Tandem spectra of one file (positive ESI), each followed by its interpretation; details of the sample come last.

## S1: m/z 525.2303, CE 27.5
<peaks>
1) 525.2303 / 100 [C24H38NaO11+ precursor]
2) 481.2415 / 2 [C23H38NaO9+ (loss of CO2)]
3) 393.1874 / 8 [C19H30NaO7+]
4) 335.0940 / 3 [C11H20NaO10+]
5) 309.2799 / 1 [C20H37O2+]
6) 291.2675 / 1 [C20H35O+]
7) 289.0527 / 11 [C9H14NaO9+]
8) 245.0634 / 1 [C8H14NaO7+]
9) 149.1326 / 1 [C11H17+]
10) 135.1169 / 1 [C10H15+]
11) 133.1013 / 1 [C10H13+]
12) 123.1164 / 1 [C9H15+]
13) 121.1013 / 1 [C9H13+]
14) 119.0857 / 2 [C9H11+]
15) 111.1172 / 1 [C8H15+]
16) 109.1014 / 2 [C8H13+]
17) 107.0858 / 3 [C8H11+]
18) 105.0702 / 2 [C8H9+]
19) 95.0859 / 4 [C7H11+]
20) 93.0704 / 2 [C7H9+]
21) 91.0546 / 1 [C7H7+]
22) 85.0653 / 1 [C5H9O+]
23) 85.0291 / 1 [C4H5O2+]
24) 81.0705 / 4 [C6H9+]
25) 79.0548 / 1 [C6H7+]
26) 69.0706 / 2 [C5H9+]
27) 67.0550 / 1 [C5H7+]
28) 55.0550 / 1 [C4H7+]
</peaks>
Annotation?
Likely formula C24H38O11 ([M+Na]+, ion C24H38NaO11+).

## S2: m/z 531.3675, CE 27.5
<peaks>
1) 531.3671 / 59 [C32H51O6+ precursor]
2) 513.3575 / 100 [C32H49O5+ (loss of H2O)]
3) 503.3714 / 30
4) 439.3192 / 17
5) 259.2057 / 20 [C18H27O+]
6) 173.1325 / 17 [C13H17+]
7) 171.1170 / 19 [C13H15+]
8) 159.1169 / 25 [C12H15+]
9) 157.1013 / 19 [C12H13+]
10) 147.1167 / 24 [C11H15+]
11) 145.1009 / 36 [C11H13+]
12) 143.0857 / 21 [C11H11+]
13) 135.1169 / 19 [C10H15+]
14) 133.1011 / 25 [C10H13+]
15) 131.0856 / 29 [C10H11+]
16) 121.1012 / 17 [C9H13+]
17) 119.0857 / 36 [C9H11+]
18) 109.1013 / 17 [C8H13+]
19) 107.0858 / 29 [C8H11+]
20) 105.0702 / 42 [C8H9+]
21) 95.0860 / 30 [C7H11+]
22) 93.0704 / 44 [C7H9+]
23) 91.0547 / 39 [C7H7+]
24) 81.0704 / 41 [C6H9+]
25) 79.0549 / 38 [C6H7+]
26) 69.0706 / 18 [C5H9+]
27) 67.0550 / 49 [C5H7+]
28) 55.0551 / 25 [C4H7+]
</peaks>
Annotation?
The ion is C32H51O6+.

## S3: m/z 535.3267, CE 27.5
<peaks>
1) 499.3054 / 100 [C30H43O6+ (loss of 2 H2O)]
2) 481.2940 / 15 [C30H41O5+ (loss of 3 H2O)]
3) 469.2950 / 19 [C29H41O5+ (loss of CH6O3)]
4) 263.1275 / 36
5) 217.1223 / 28 [C14H17O2+]
6) 201.1270 / 13 [C14H17O+]
7) 199.1117 / 17 [C14H15O+]
8) 189.1275 / 22 [C13H17O+]
9) 185.1326 / 13 [C14H17+]
10) 173.1324 / 20 [C13H17+]
11) 171.1171 / 20 [C13H15+]
12) 159.1169 / 20 [C12H15+]
13) 147.1169 / 13 [C11H15+]
14) 145.1011 / 22 [C11H13+]
15) 143.0854 / 14 [C11H11+]
16) 133.1010 / 17 [C10H13+]
17) 131.0855 / 23 [C10H11+]
18) 123.0442 / 14
19) 121.1013 / 15 [C9H13+]
20) 119.0857 / 31 [C9H11+]
21) 107.0858 / 21 [C8H11+]
22) 105.0701 / 32 [C8H9+]
23) 95.0861 / 16 [C7H11+]
24) 93.0703 / 21 [C7H9+]
25) 91.0545 / 21 [C7H7+]
26) 81.0704 / 21 [C6H9+]
27) 79.0549 / 14 [C6H7+]
28) 69.0342 / 16 [C4H5O+]
</peaks>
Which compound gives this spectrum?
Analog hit: Platicodigenin | CC1(C)CCC2(C(=O)O)C(O)CC3(C)C(=CCC4C5(C)CC(O)C(O)C(CO)(CO)C5CCC43C)C2C1 | [M+H]+ | delta +13.9793 | +O -H2. 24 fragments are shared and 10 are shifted. So [M+H]+ of C30H46O8. Reads as CH2 oxidized to a carbonyl. The scaffold is a hypothesis.

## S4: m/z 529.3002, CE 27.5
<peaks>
1) 367.2474 / 5 [C21H35O5+]
2) 349.2367 / 100 [C21H33O4+]
3) 293.2098 / 8
4) 284.1265 / 4
5) 275.2003 / 41 [C18H27O2+]
6) 257.1896 / 7 [C18H25O+]
7) 163.1110 / 4 [C11H15O+]
8) 159.1169 / 6 [C12H15+]
9) 149.0958 / 4 [C10H13O+]
10) 147.1166 / 6 [C11H15+]
11) 145.1010 / 8 [C11H13+]
12) 133.1011 / 9 [C10H13+]
13) 131.0855 / 10 [C10H11+]
14) 121.1012 / 6 [C9H13+]
15) 121.0648 / 5 [C8H9O+]
16) 119.0856 / 9 [C9H11+]
17) 109.1014 / 5 [C8H13+]
18) 109.0650 / 5 [C7H9O+]
19) 107.0857 / 9 [C8H11+]
20) 105.0702 / 12 [C8H9+]
21) 95.0859 / 9 [C7H11+]
22) 93.0703 / 12 [C7H9+]
23) 91.0546 / 9 [C7H7+]
24) 81.0704 / 14 [C6H9+]
25) 79.0548 / 9 [C6H7+]
26) 69.0706 / 7 [C5H9+]
27) 67.0549 / 10 [C5H7+]
28) 55.0550 / 6 [C4H7+]
</peaks>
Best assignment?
The ion is C27H45O10+.
Ranked candidates for C27H44O10 [M+H]+: CCC=CCC1C(=O)C=CC1CCCCCCCC(=O)OCC(O)COC1OC(CO)C(O)C(O)C1O (0.11); other (0.89)

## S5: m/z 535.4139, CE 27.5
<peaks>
1) 535.4142 / 100 [C36H55O3+ precursor]
2) 517.4037 / 62 [C36H53O2+ (loss of H2O)]
3) 499.3927 / 7 [C36H51O+ (loss of 2 H2O)]
4) 225.1637 / 10 [C17H21+]
5) 223.1479 / 9 [C17H19+]
6) 211.1478 / 8 [C16H19+]
7) 209.1323 / 10 [C16H17+]
8) 197.1323 / 13 [C15H17+]
9) 195.1167 / 14 [C15H15+]
10) 185.1326 / 7 [C14H17+]
11) 183.1166 / 18 [C14H15+]
12) 181.1010 / 10 [C14H13+]
13) 169.1011 / 16 [C13H13+]
14) 157.1011 / 8 [C12H13+]
15) 155.0853 / 13 [C12H11+]
16) 145.1009 / 8 [C11H13+]
17) 143.0856 / 7 [C11H11+]
18) 131.0855 / 7 [C10H11+]
19) 119.0857 / 7 [C9H11+]
20) 109.1014 / 10 [C8H13+]
21) 107.0858 / 7 [C8H11+]
22) 95.0860 / 15 [C7H11+]
23) 93.0703 / 9 [C7H9+]
24) 81.0705 / 18 [C6H9+]
25) 79.0548 / 9 [C6H7+]
26) 69.0706 / 7 [C5H9+]
27) 67.0549 / 18 [C5H7+]
28) 55.0550 / 10 [C4H7+]
</peaks>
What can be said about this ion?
The ion is C36H55O3+.

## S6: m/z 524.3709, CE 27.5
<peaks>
1) 524.3707 / 39 [C26H55NO7P+ precursor]
2) 506.3600 / 9 [C26H53NO6P+ (loss of H2O)]
3) 184.0732 / 96 [C5H15NO4P+]
4) 124.9999 / 28 [C2H6O4P+]
5) 104.1073 / 100 [C5H14NO+]
6) 98.9846 / 4
7) 86.0970 / 51 [C5H12N+]
8) 71.0737 / 5
9) 60.0816 / 16 [C3H10N+]
</peaks>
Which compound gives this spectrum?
[M+H]+ of LPC 18:0, C26H54NO7P (rule-based lipid annotation).

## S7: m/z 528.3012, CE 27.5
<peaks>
1) 511.1589 / 50
2) 510.1459 / 9
3) 329.0295 / 5
4) 319.0440 / 9
5) 318.0371 / 6
6) 217.1797 / 43 [C12H25O3+]
7) 199.1691 / 25 [C12H23O2+]
8) 153.0182 / 9 [C7H5O4+]
9) 133.0496 / 13 [C5H9O4+]
10) 129.1274 / 100 [C8H17O+]
11) 115.0392 / 15 [C5H7O3+]
12) 111.1171 / 76 [C8H15+]
13) 97.0287 / 13 [C5H5O2+]
14) 93.0704 / 6 [C7H9+]
15) 91.0546 / 5 [C7H7+]
16) 89.0602 / 28 [C4H9O2+]
17) 87.0446 / 11 [C4H7O2+]
18) 85.0290 / 12 [C4H5O2+]
19) 81.0704 / 8 [C6H9+]
20) 81.0340 / 5 [C5H5O+]
21) 79.0548 / 7 [C6H7+]
22) 73.0655 / 9 [C4H9O+]
23) 71.0862 / 10 [C5H11+]
24) 69.0706 / 50 [C5H9+]
25) 69.0343 / 17 [C4H5O+]
26) 67.0550 / 7 [C5H7+]
27) 57.0707 / 10 [C4H9+]
28) 55.0550 / 10 [C4H7+]
</peaks>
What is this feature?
Likely formula C23H42O12 ([M+NH4]+, ion C23H46NO12+).

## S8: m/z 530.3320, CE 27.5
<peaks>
1) 495.2952 / 40 [C27H43O8+ (loss of H2O + NH3)]
2) 477.2849 / 13 [C27H41O7+ (loss of 2 H2O + NH3)]
3) 285.1693 / 96 [C15H25O5+]
4) 267.1589 / 28 [C15H23O4+]
5) 211.1326 / 100 [C12H19O3+]
6) 193.1223 / 61 [C12H17O2+]
7) 175.1116 / 20 [C12H15O+]
8) 157.1011 / 18 [C12H13+]
9) 147.1167 / 18 [C11H15+]
10) 133.1010 / 16 [C10H13+]
11) 131.0855 / 14 [C10H11+]
12) 129.0699 / 16 [C10H9+]
13) 119.0857 / 22 [C9H11+]
14) 111.0807 / 14 [C7H11O+]
15) 105.0702 / 26 [C8H9+]
16) 95.0860 / 14 [C7H11+]
17) 95.0496 / 33 [C6H7O+]
18) 93.0703 / 21 [C7H9+]
19) 91.0547 / 39 [C7H7+]
20) 85.0290 / 30 [C4H5O2+]
21) 83.0861 / 26 [C6H11+]
22) 83.0497 / 20 [C5H7O+]
23) 81.0705 / 32 [C6H9+]
24) 81.0341 / 76 [C5H5O+]
25) 79.0549 / 28 [C6H7+]
26) 67.0550 / 27 [C5H7+]
27) 57.0343 / 17 [C3H5O+]
28) 55.0550 / 19 [C4H7+]
</peaks>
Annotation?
Likely formula C27H44O9 ([M+NH4]+, ion C27H48NO9+).

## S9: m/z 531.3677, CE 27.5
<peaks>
1) 531.3685 / 60 [C32H51O6+ precursor]
2) 513.3572 / 100 [C32H49O5+ (loss of H2O)]
3) 503.3719 / 33 [C31H51O5+ (loss of CO)]
4) 439.3202 / 19 [C29H43O3+ (loss of C3H8O3)]
5) 421.3091 / 24 [C29H41O2+]
6) 259.2052 / 19 [C18H27O+]
7) 173.1317 / 22 [C13H17+]
8) 171.1170 / 20 [C13H15+]
9) 159.1169 / 27 [C12H15+]
10) 157.1009 / 18 [C12H13+]
11) 147.1165 / 22 [C11H15+]
12) 145.1013 / 35 [C11H13+]
13) 143.0853 / 17 [C11H11+]
14) 135.1169 / 23 [C10H15+]
15) 133.1010 / 31 [C10H13+]
16) 131.0856 / 30 [C10H11+]
17) 119.0857 / 42 [C9H11+]
18) 109.1015 / 21 [C8H13+]
19) 107.0859 / 25 [C8H11+]
20) 105.0702 / 38 [C8H9+]
21) 95.0860 / 33 [C7H11+]
22) 93.0703 / 48 [C7H9+]
23) 91.0547 / 39 [C7H7+]
24) 81.0705 / 46 [C6H9+]
25) 79.0548 / 45 [C6H7+]
26) 69.0704 / 18 [C5H9+]
27) 67.0549 / 58 [C5H7+]
28) 55.0551 / 25 [C4H7+]
</peaks>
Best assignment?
The ion is C32H51O6+.

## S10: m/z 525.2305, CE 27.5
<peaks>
1) 525.2303 / 100 [C24H38NaO11+ precursor]
2) 481.2416 / 2 [C23H38NaO9+ (loss of CO2)]
3) 393.1880 / 7 [C19H30NaO7+]
4) 335.0938 / 3 [C11H20NaO10+]
5) 309.2776 / 1
6) 291.2678 / 1 [C20H35O+]
7) 289.0527 / 13 [C9H14NaO9+]
8) 287.0371 / 1 [C9H12NaO9+]
9) 245.0635 / 1 [C8H14NaO7+]
10) 149.1323 / 1 [C11H17+]
11) 145.1010 / 1 [C11H13+]
12) 135.1165 / 1 [C10H15+]
13) 133.1013 / 1 [C10H13+]
14) 123.1169 / 1 [C9H15+]
15) 121.1013 / 1 [C9H13+]
16) 119.0858 / 1 [C9H11+]
17) 109.1013 / 2 [C8H13+]
18) 107.0859 / 3 [C8H11+]
19) 105.0702 / 2 [C8H9+]
20) 95.0860 / 4 [C7H11+]
21) 93.0704 / 2 [C7H9+]
22) 91.0547 / 1 [C7H7+]
23) 85.0654 / 1 [C5H9O+]
24) 85.0289 / 1 [C4H5O2+]
25) 81.0704 / 4 [C6H9+]
26) 79.0548 / 1 [C6H7+]
27) 69.0706 / 2 [C5H9+]
28) 67.0549 / 1 [C5H7+]
</peaks>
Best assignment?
Likely formula C24H38O11 ([M+Na]+, ion C24H38NaO11+).

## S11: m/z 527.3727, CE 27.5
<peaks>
1) 527.3728 / 100 [C33H51O5+ precursor]
2) 509.3624 / 9 [C33H49O4+ (loss of H2O)]
3) 453.3359 / 7 [C30H45O3+ (loss of C3H6O2)]
4) 435.3256 / 13 [C30H43O2+ (loss of C3H8O3)]
5) 183.1169 / 8 [C14H15+]
6) 171.1165 / 9 [C13H15+]
7) 169.1010 / 10 [C13H13+]
8) 159.1167 / 8 [C12H15+]
9) 157.1013 / 12 [C12H13+]
10) 155.0856 / 8 [C12H11+]
11) 145.1011 / 14 [C11H13+]
12) 143.0854 / 12 [C11H11+]
13) 133.1011 / 9 [C10H13+]
14) 131.0856 / 15 [C10H11+]
15) 129.0699 / 10 [C10H9+]
16) 119.0857 / 12 [C9H11+]
17) 117.0701 / 9 [C9H9+]
18) 109.1015 / 7 [C8H13+]
19) 107.0858 / 10 [C8H11+]
20) 105.0702 / 14 [C8H9+]
21) 95.0860 / 13 [C7H11+]
22) 93.0703 / 14 [C7H9+]
23) 91.0547 / 15 [C7H7+]
24) 81.0705 / 20 [C6H9+]
25) 79.0548 / 15 [C6H7+]
26) 69.0706 / 10 [C5H9+]
27) 67.0550 / 18 [C5H7+]
28) 55.0550 / 10 [C4H7+]
</peaks>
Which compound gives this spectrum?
The ion is C33H51O5+.

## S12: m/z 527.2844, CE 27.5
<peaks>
1) 527.2812 / 28 [C27H43O10+ precursor]
2) 365.2319 / 50 [C21H33O5+]
3) 347.2213 / 28 [C21H31O4+]
4) 291.1949 / 100 [C18H27O3+]
5) 273.1844 / 39 [C18H25O2+]
6) 223.1325 / 18 [C13H19O3+]
7) 127.0391 / 21 [C6H7O3+]
8) 125.0960 / 17 [C8H13O+]
9) 119.0857 / 28 [C9H11+]
10) 109.1013 / 20 [C8H13+]
11) 109.0650 / 61 [C7H9O+]
12) 107.0859 / 29 [C8H11+]
13) 105.0701 / 31 [C8H9+]
14) 97.1015 / 21 [C7H13+]
15) 97.0288 / 34 [C5H5O2+]
16) 95.0860 / 23 [C7H11+]
17) 95.0496 / 19 [C6H7O+]
18) 93.0703 / 36 [C7H9+]
19) 91.0547 / 36 [C7H7+]
20) 85.0289 / 35 [C4H5O2+]
21) 81.0704 / 88 [C6H9+]
22) 81.0341 / 40 [C5H5O+]
23) 79.0548 / 46 [C6H7+]
24) 69.0706 / 27 [C5H9+]
25) 69.0342 / 32 [C4H5O+]
26) 67.0550 / 44 [C5H7+]
27) 61.0291 / 20 [C2H5O2+]
28) 55.0550 / 33 [C4H7+]
</peaks>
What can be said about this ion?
The ion is C27H43O10+.

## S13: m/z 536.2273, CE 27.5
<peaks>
1) 308.0907 / 100 [C10H18N3O6S+]
2) 233.0588 / 21 [C8H13N2O4S+]
3) 211.1327 / 33 [C12H19O3+]
4) 204.0657 / 5 [C11H10NO3+]
5) 193.1224 / 15 [C12H17O2+]
6) 179.0483 / 88
7) 177.0325 / 8 [C5H9N2O3S+]
8) 162.0219 / 42 [C5H8NO3S+]
9) 144.0113 / 13 [C5H6NO2S+]
10) 142.0322 / 8 [C6H8NOS+]
11) 130.0499 / 16 [C5H8NO3+]
12) 119.0858 / 5 [C9H11+]
13) 116.0166 / 22 [C4H6NOS+]
14) 105.0702 / 5 [C8H9+]
15) 95.0497 / 10 [C6H7O+]
16) 93.0705 / 6 [C7H9+]
17) 91.0546 / 9 [C7H7+]
18) 84.0450 / 20 [C4H6NO+]
19) 83.0861 / 8 [C6H11+]
20) 83.0497 / 6 [C5H7O+]
21) 81.0704 / 7 [C6H9+]
22) 81.0341 / 24 [C5H5O+]
23) 79.0548 / 6 [C6H7+]
24) 76.0222 / 83 [C2H6NS+]
25) 70.0659 / 6 [C4H8N+]
26) 67.0550 / 7 [C5H7+]
27) 58.9958 / 14 [C2H3S+]
28) 55.0551 / 6 [C4H7+]
</peaks>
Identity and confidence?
Likely formula C22H37N3O10S ([M+H]+, ion C22H38N3O10S+). Class: Carboxylic acids and derivatives.

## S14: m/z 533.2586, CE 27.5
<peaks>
1) 485.2900 / 19
2) 411.1994 / 29
3) 371.1485 / 39
4) 339.1220 / 15
5) 209.1534 / 100 [C13H21O2+]
6) 191.1427 / 60 [C13H19O+]
7) 189.1273 / 13 [C13H17O+]
8) 175.0754 / 15 [C11H11O2+]
9) 173.1326 / 21 [C13H17+]
10) 167.0701 / 34 [C9H11O3+]
11) 151.1116 / 55 [C10H15O+]
12) 149.1324 / 13 [C11H17+]
13) 145.1012 / 13 [C11H13+]
14) 137.0956 / 12 [C9H13O+]
15) 135.0805 / 12 [C9H11O+]
16) 133.1012 / 27 [C10H13+]
17) 131.0855 / 14 [C10H11+]
18) 121.1014 / 28 [C9H13+]
19) 119.0856 / 15 [C9H11+]
20) 109.1014 / 16 [C8H13+]
21) 107.0859 / 33 [C8H11+]
22) 105.0702 / 19 [C8H9+]
23) 95.0860 / 21 [C7H11+]
24) 91.0547 / 12 [C7H7+]
25) 85.0289 / 28 [C4H5O2+]
26) 83.0499 / 13 [C5H7O+]
27) 81.0705 / 16 [C6H9+]
28) 69.0342 / 20 [C4H5O+]
</peaks>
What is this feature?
Likely formula C25H40O12 ([M+H]+, ion C25H41O12+).
Ranked candidates for C25H40O12 [M+H]+: CC1=CC(=O)CC(C)(C)C1C=CC(C)OC1OC(COC2OC(CO)C(O)C(O)C2O)C(O)C(O)C1O (0.06); CC(=O)C=CC1=C(C)CC(OC2OC(COC3OC(CO)C(O)C(O)C3O)C(O)C(O)C2O)CC1(C)C (0.04); other (0.90)

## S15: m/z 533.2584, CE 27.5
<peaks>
1) 371.1492 / 14
2) 209.1534 / 100 [C13H21O2+]
3) 191.1428 / 68 [C13H19O+]
4) 189.1274 / 11 [C13H17O+]
5) 173.1324 / 17 [C13H17+]
6) 167.0703 / 23 [C9H11O3+]
7) 163.1481 / 12 [C12H19+]
8) 151.1117 / 62 [C10H15O+]
9) 149.1324 / 17 [C11H17+]
10) 149.0960 / 10 [C10H13O+]
11) 147.1167 / 9 [C11H15+]
12) 145.1010 / 9 [C11H13+]
13) 137.0959 / 13 [C9H13O+]
14) 135.0802 / 11 [C9H11O+]
15) 133.1011 / 25 [C10H13+]
16) 125.0962 / 12 [C8H13O+]
17) 121.1013 / 31 [C9H13+]
18) 109.1016 / 12 [C8H13+]
19) 109.0650 / 9 [C7H9O+]
20) 107.0858 / 28 [C8H11+]
21) 105.0702 / 14 [C8H9+]
22) 95.0859 / 16 [C7H11+]
23) 93.0701 / 10 [C7H9+]
24) 91.0547 / 9 [C7H7+]
25) 85.0290 / 19 [C4H5O2+]
26) 83.0497 / 9 [C5H7O+]
27) 81.0705 / 12 [C6H9+]
28) 69.0343 / 16 [C4H5O+]
</peaks>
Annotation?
Likely formula C25H40O12 ([M+H]+, ion C25H41O12+).

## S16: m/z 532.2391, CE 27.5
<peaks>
1) 213.1125 / 5 [C11H17O4+]
2) 203.1064 / 6 [C13H15O2+]
3) 189.0914 / 6 [C12H13O2+]
4) 147.0652 / 21 [C6H11O4+]
5) 145.0495 / 9 [C6H9O4+]
6) 129.0547 / 42 [C6H9O3+]
7) 127.0390 / 6 [C6H7O3+]
8) 123.0442 / 25 [C7H7O2+]
9) 111.0445 / 8 [C6H7O2+]
10) 105.0338 / 11 [C7H5O+]
11) 97.0289 / 8 [C5H5O2+]
12) 95.0496 / 4
13) 93.0705 / 4
14) 85.0653 / 8 [C5H9O+]
15) 85.0290 / 100 [C4H5O2+]
16) 83.0498 / 11 [C5H7O+]
17) 81.0705 / 63 [C6H9+]
18) 81.0342 / 4 [C5H5O+]
19) 79.0549 / 17 [C6H7+]
20) 75.0447 / 5 [C3H7O2+]
21) 71.0499 / 67 [C4H7O+]
22) 70.0014 / 3
23) 69.0342 / 5 [C4H5O+]
24) 57.0343 / 10 [C3H5O+]
25) 55.0551 / 4
</peaks>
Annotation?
Likely formula C24H34O12 ([M+NH4]+, ion C24H38NO12+).

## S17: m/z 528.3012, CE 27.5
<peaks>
1) 511.1593 / 54
2) 329.0290 / 8
3) 319.0442 / 14
4) 217.1797 / 40 [C12H25O3+]
5) 199.1692 / 23 [C12H23O2+]
6) 153.0180 / 9 [C7H5O4+]
7) 133.0494 / 12 [C5H9O4+]
8) 129.1274 / 100 [C8H17O+]
9) 115.0391 / 14 [C5H7O3+]
10) 111.1171 / 85 [C8H15+]
11) 97.0288 / 14 [C5H5O2+]
12) 93.0703 / 7 [C7H9+]
13) 91.0547 / 6 [C7H7+]
14) 89.0602 / 29 [C4H9O2+]
15) 87.0446 / 13 [C4H7O2+]
16) 85.0289 / 15 [C4H5O2+]
17) 81.0706 / 8 [C6H9+]
18) 81.0341 / 7 [C5H5O+]
19) 79.0549 / 8 [C6H7+]
20) 73.0654 / 11 [C4H9O+]
21) 71.0862 / 9 [C5H11+]
22) 71.0498 / 7 [C4H7O+]
23) 69.0706 / 59 [C5H9+]
24) 69.0342 / 19 [C4H5O+]
25) 67.0550 / 8 [C5H7+]
26) 57.0707 / 12 [C4H9+]
27) 57.0343 / 6 [C3H5O+]
28) 55.0550 / 11 [C4H7+]
</peaks>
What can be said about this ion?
Likely formula C23H42O12 ([M+NH4]+, ion C23H46NO12+).

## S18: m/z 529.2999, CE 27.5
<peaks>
1) 349.2370 / 100 [C21H33O4+]
2) 275.2007 / 31 [C18H27O2+]
3) 179.1431 / 6 [C12H19O+]
4) 159.1167 / 5 [C12H15+]
5) 147.1167 / 9 [C11H15+]
6) 145.1012 / 6 [C11H13+]
7) 135.1165 / 5 [C10H15+]
8) 133.1011 / 14 [C10H13+]
9) 131.0855 / 9 [C10H11+]
10) 121.1013 / 5 [C9H13+]
11) 119.0857 / 14 [C9H11+]
12) 117.0698 / 5 [C9H9+]
13) 107.0858 / 9 [C8H11+]
14) 107.0494 / 11 [C7H7O+]
15) 105.0702 / 27 [C8H9+]
16) 97.0651 / 8 [C6H9O+]
17) 95.0859 / 17 [C7H11+]
18) 95.0497 / 7 [C6H7O+]
19) 93.0703 / 18 [C7H9+]
20) 91.0546 / 17 [C7H7+]
21) 83.0497 / 5 [C5H7O+]
22) 81.0705 / 25 [C6H9+]
23) 81.0342 / 7 [C5H5O+]
24) 79.0548 / 15 [C6H7+]
25) 69.0705 / 15 [C5H9+]
26) 67.0550 / 18 [C5H7+]
27) 55.0550 / 6 [C4H7+]
28) 55.0186 / 7 [C3H3O+]
</peaks>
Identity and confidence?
The ion is C27H45O10+.
Ranked candidates for C27H44O10 [M+H]+: CCC=CCC1C(=O)C=CC1CCCCCCCC(=O)OCC(O)COC1OC(CO)C(O)C(O)C1O (0.11); other (0.89)

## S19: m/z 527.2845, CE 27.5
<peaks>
1) 527.2835 / 28 [C27H43O10+ precursor]
2) 365.2318 / 35 [C21H33O5+]
3) 291.1951 / 100 [C18H27O3+]
4) 273.1849 / 22 [C18H25O2+]
5) 223.1327 / 18 [C13H19O3+]
6) 189.1120 / 13 [C9H17O4+]
7) 127.0390 / 13 [C6H7O3+]
8) 125.0962 / 17 [C8H13O+]
9) 119.0856 / 17 [C9H11+]
10) 107.0858 / 17 [C8H11+]
11) 105.0703 / 17 [C8H9+]
12) 97.1017 / 16 [C7H13+]
13) 97.0289 / 25 [C5H5O2+]
14) 95.0860 / 13 [C7H11+]
15) 95.0495 / 15 [C6H7O+]
16) 93.0704 / 21 [C7H9+]
17) 91.0547 / 20 [C7H7+]
18) 85.0289 / 26 [C4H5O2+]
19) 83.0861 / 14 [C6H11+]
20) 81.0705 / 28 [C6H9+]
21) 81.0341 / 27 [C5H5O+]
22) 79.0548 / 26 [C6H7+]
23) 69.0707 / 24 [C5H9+]
24) 69.0342 / 24 [C4H5O+]
25) 67.0550 / 28 [C5H7+]
26) 61.0292 / 14 [C2H5O2+]
27) 57.0343 / 14 [C3H5O+]
28) 55.0550 / 23 [C4H7+]
</peaks>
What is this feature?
The ion is C27H43O10+.

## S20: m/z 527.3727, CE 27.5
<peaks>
1) 527.3729 / 100 [C33H51O5+ precursor]
2) 509.3618 / 9 [C33H49O4+ (loss of H2O)]
3) 453.3357 / 7 [C30H45O3+ (loss of C3H6O2)]
4) 435.3257 / 16 [C30H43O2+ (loss of C3H8O3)]
5) 185.1326 / 8 [C14H17+]
6) 183.1167 / 10 [C14H15+]
7) 171.1166 / 11 [C13H15+]
8) 169.1009 / 9 [C13H13+]
9) 159.1167 / 9 [C12H15+]
10) 157.1012 / 12 [C12H13+]
11) 155.0853 / 9 [C12H11+]
12) 145.1010 / 12 [C11H13+]
13) 143.0854 / 13 [C11H11+]
14) 133.1012 / 9 [C10H13+]
15) 131.0856 / 15 [C10H11+]
16) 129.0699 / 9 [C10H9+]
17) 119.0857 / 10 [C9H11+]
18) 117.0701 / 10 [C9H9+]
19) 107.0859 / 8 [C8H11+]
20) 105.0702 / 14 [C8H9+]
21) 95.0859 / 12 [C7H11+]
22) 93.0703 / 15 [C7H9+]
23) 91.0547 / 15 [C7H7+]
24) 81.0705 / 19 [C6H9+]
25) 79.0549 / 14 [C6H7+]
26) 69.0706 / 9 [C5H9+]
27) 67.0549 / 20 [C5H7+]
28) 55.0550 / 10 [C4H7+]
</peaks>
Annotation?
The ion is C33H51O5+.

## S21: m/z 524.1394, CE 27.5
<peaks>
1) 378.0814 / 36 [C17H16NO9+]
2) 361.0533 / 21
3) 360.0709 / 100 [C17H14NO8+]
4) 343.0444 / 83 [C17H11O8+]
5) 342.0607 / 11 [C17H12NO7+]
6) 335.0390 / 6 [C15H11O9+]
7) 332.0757 / 14 [C16H14NO7+]
8) 319.0446 / 46 [C15H11O8+]
9) 315.0488 / 8
10) 314.0652 / 6 [C16H12NO6+]
11) 297.0399 / 8 [C16H9O6+]
12) 287.0544 / 5 [C15H11O6+]
13) 286.0710 / 5 [C15H12NO5+]
14) 273.0391 / 5 [C14H9O6+]
15) 269.0447 / 9 [C15H9O5+]
16) 245.0443 / 6 [C13H9O5+]
17) 241.0492 / 6 [C14H9O4+]
18) 213.0544 / 5 [C13H9O3+]
19) 209.0441 / 6 [C10H9O5+]
20) 180.0658 / 6 [C9H10NO3+]
21) 165.0184 / 6 [C8H5O4+]
22) 162.0548 / 5 [C9H8NO2+]
23) 153.0181 / 72 [C7H5O4+]
24) 146.0808 / 5 [C6H12NO3+]
25) 129.0544 / 5 [C6H9O3+]
26) 85.0290 / 35 [C4H5O2+]
27) 71.0498 / 32 [C4H7O+]
28) 57.0343 / 8 [C3H5O+]
</peaks>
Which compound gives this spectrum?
Tentative composition C23H26NO13+.

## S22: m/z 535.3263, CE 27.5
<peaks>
1) 499.3055 / 56 [C30H43O6+ (loss of 2 H2O)]
2) 481.2954 / 37 [C30H41O5+ (loss of 3 H2O)]
3) 469.2950 / 81 [C29H41O5+ (loss of CH6O3)]
4) 253.1426 / 52
5) 221.1534 / 51
6) 203.1428 / 60
7) 189.1271 / 70
8) 187.1480 / 38
9) 185.1322 / 58 [C14H17+]
10) 183.1162 / 39 [C14H15+]
11) 175.1481 / 38
12) 173.1325 / 76 [C13H17+]
13) 171.1169 / 37 [C13H15+]
14) 161.1324 / 43 [C12H17+]
15) 159.1168 / 100 [C12H15+]
16) 157.1011 / 52 [C12H13+]
17) 147.1166 / 39 [C11H15+]
18) 145.1011 / 73 [C11H13+]
19) 143.0858 / 36 [C11H11+]
20) 133.1012 / 56 [C10H13+]
21) 131.0854 / 77 [C10H11+]
22) 119.0856 / 98 [C9H11+]
23) 107.0857 / 49 [C8H11+]
24) 105.0702 / 86 [C8H9+]
25) 95.0858 / 42 [C7H11+]
26) 93.0704 / 44 [C7H9+]
27) 91.0544 / 38 [C7H7+]
28) 81.0704 / 50 [C6H9+]
</peaks>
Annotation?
Formula C30H46O8, ion [M+H]+. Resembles (1alpha,2alpha,3beta,5xi,9xi,13xi,14xi,18xi)-1,2,3,22,23,29-Hexahydroxy-13,27-cycloolean-11-en-28-oic acid (CC1(CO)CC(O)C2(C(=O)O)CCC34CC3(C=CC3C5(C)C(O)C(O)C(O)C(C)(CO)C5CCC34C)C2C1) but not peak for peak; possibly an isomer. Compound class: Lipids and lipid-like molecules / Prenol lipids.
